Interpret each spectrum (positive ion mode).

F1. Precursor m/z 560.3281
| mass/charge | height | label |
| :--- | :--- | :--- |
| 128.107 | 8.93 | C7H14NO+ |
| 168.102 | 12.23 | C9H14NO2+ |
| 185.128 | 13.04 | C9H17N2O2+ |
| 200.092 | 23.24 | C9H14NO4+ |
| 201.123 | 83.35 | C9H17N2O3+ |
| 227.139 | 100.00 | C11H19N2O3+ |
| 243.134 | 63.96 | C11H19N2O4+ |
| 283.129 | 7.45 | C13H19N2O5+ |
| 318.202 | 16.20 | C14H28N3O5+ |
| 319.234 | 16.21 | C14H31N4O4+ |
| 334.197 | 10.77 | C14H28N3O6+ |
| 361.244 | 11.48 | C16H33N4O5+ loss of C9H13NO4 |
| 385.245 | 10.51 | C18H33N4O5+ loss of C7H13NO4 |
| 443.250 | 5.97 | C20H35N4O7+ loss of C5H11NO2 |
Assignment: Ion C25H46N5O9+, likely [M+H]+ of C25H45N5O9; structure open. Eluted at 2.8 min.
Ranked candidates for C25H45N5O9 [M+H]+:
- 6% CC(=O)N(O)CCCCCNC(=O)CCC(=O)N(O)CCCCCNC(=O)CCC(=O)N(O)CCCCC=O (in silico)
- 3% CC(=O)N(O)CCCCCNC(=O)CCC(=O)N(O)CCCCCNC(=O)CCC(=O)NC(C(=O)O)C(C)C (in silico)
- 3% CC(=O)NCCCCCN(O)C(=O)CCC(=O)NCCCCCN(O)C(=O)CCC(=O)NC(C(=O)O)C(C)C (in silico)
- 88% other

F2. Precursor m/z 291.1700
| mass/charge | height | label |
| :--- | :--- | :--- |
| 108.044 | 21.00 | C6H6NO+ loss of C10H17NO2 |
| 133.101 | 18.38 | C10H13+ loss of C6H10N2O3 |
| 138.091 | 22.94 | C8H12NO+ loss of C8H11NO2 |
| 172.076 | 24.99 | C11H10NO+ loss of C5H13NO2 |
| 178.123 | 22.07 | C11H16NO+ loss of C5H7NO2 |
| 186.091 | 31.37 | C12H12NO+ loss of C4H11NO2 |
| 228.138 | 100.00 | C15H18NO+ loss of CH5NO2 |
| 229.122 | 16.93 | C15H17O2+ loss of CH6N2O |
| 238.123 | 18.38 | C16H16NO+ loss of 2 H2O + NH3 |
| 246.149 | 26.27 | C15H20NO2+ loss of CH3NO |
| 256.133 | 35.67 | C16H18NO2+ loss of H2O + NH3 |
| 273.160 | 32.20 | C16H21N2O2+ loss of H2O |
| 274.144 | 39.70 | C16H20NO3+ loss of NH3 |
| 291.170 | 33.20 | precursor |
Assignment: The ion is C16H23N2O3+. Eluted at 3.0 min.

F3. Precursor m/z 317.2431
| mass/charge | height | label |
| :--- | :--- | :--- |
| 130.086 | 100.00 | C6H12NO2+ loss of C10H21NO2 |
| 131.089 | 3.14 |  |
| 254.211 | 3.10 |  |
| 271.238 | 20.18 | C15H31N2O2+ loss of CH2O2 |
| 317.243 | 55.66 | precursor |
Assignment: Ion C16H33N2O4+, likely [M+H]+ of C16H32N2O4; structure open. Class: Carboxylic acids and derivatives. Eluted at 3.0 min.
Ranked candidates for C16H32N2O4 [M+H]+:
- 10% CCCCCCCCC(NC(CCCCN)C(=O)O)C(=O)O (in silico)
- 6% CCCCCCCCC(NCCCCC(N)C(=O)O)C(=O)O (in silico)
- 84% other

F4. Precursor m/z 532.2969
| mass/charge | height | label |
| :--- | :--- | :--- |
| 100.076 | 15.17 | C5H10NO+ |
| 153.102 | 11.13 | C8H13N2O+ |
| 154.086 | 5.75 | C8H12NO2+ |
| 165.102 | 4.88 | C9H13N2O+ |
| 166.086 | 7.70 | C9H12NO2+ |
| 181.097 | 35.01 | C9H13N2O2+ |
| 199.108 | 29.64 | C9H15N2O3+ |
| 200.092 | 18.13 | C9H14NO4+ |
| 201.123 | 100.00 | C9H17N2O3+ |
| 219.134 | 13.78 | C9H19N2O4+ |
| 283.129 | 17.22 | C13H19N2O5+ |
| 301.139 | 21.67 | C13H21N2O6+ |
| 316.150 | 12.56 | C13H22N3O6+ |
| 334.197 | 36.55 | C14H28N3O6+ loss of C9H14N2O3 |
Assignment: Ion C23H42N5O9+, likely [M+H]+ of C23H41N5O9; structure open. Eluted at 2.8 min.
Ranked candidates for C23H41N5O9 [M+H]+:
- 10% O=C(O)CCCCN(O)C(=O)CCC(=O)NCCCCCN(O)C(=O)CCC(=O)NCCCCC=NO (in silico)
- 90% other

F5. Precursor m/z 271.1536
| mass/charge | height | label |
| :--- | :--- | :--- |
| 125.023 | 4.27 | C6H5O3+ loss of C8H18O2 |
| 139.075 | 6.60 | C8H11O2+ loss of C6H12O3 |
| 141.054 | 9.52 | C7H9O3+ loss of C7H14O2 |
| 153.054 | 16.61 | C8H9O3+ loss of C6H14O2 |
| 179.070 | 8.09 |  |
| 179.106 | 17.55 | C11H15O2+ loss of C3H8O3 |
| 189.127 | 6.01 | C13H17O+ loss of CH6O4 |
| 193.086 | 6.24 | C11H13O3+ loss of C3H10O2 |
| 209.117 | 5.89 | C12H17O3+ loss of C2H6O2 |
| 211.096 | 10.13 | C11H15O4+ loss of C3H8O |
| 217.122 | 6.48 | C14H17O2+ loss of 3 H2O |
| 235.132 | 100.00 | C14H19O3+ loss of 2 H2O |
| 236.136 | 6.45 |  |
| 253.143 | 10.99 | C14H21O4+ loss of H2O |
Assignment: The ion is C14H23O5+. Eluted at 2.8 min.

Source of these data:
Species: Streptomyces sp.
Mass spectrometer: Q Exactive
Run details: extract: methanol; medium: ISP-2 agar; method: C18 reversed phase, positive mode DDA, Q Exactive; material: culture extract; time: 14 days
Dataset: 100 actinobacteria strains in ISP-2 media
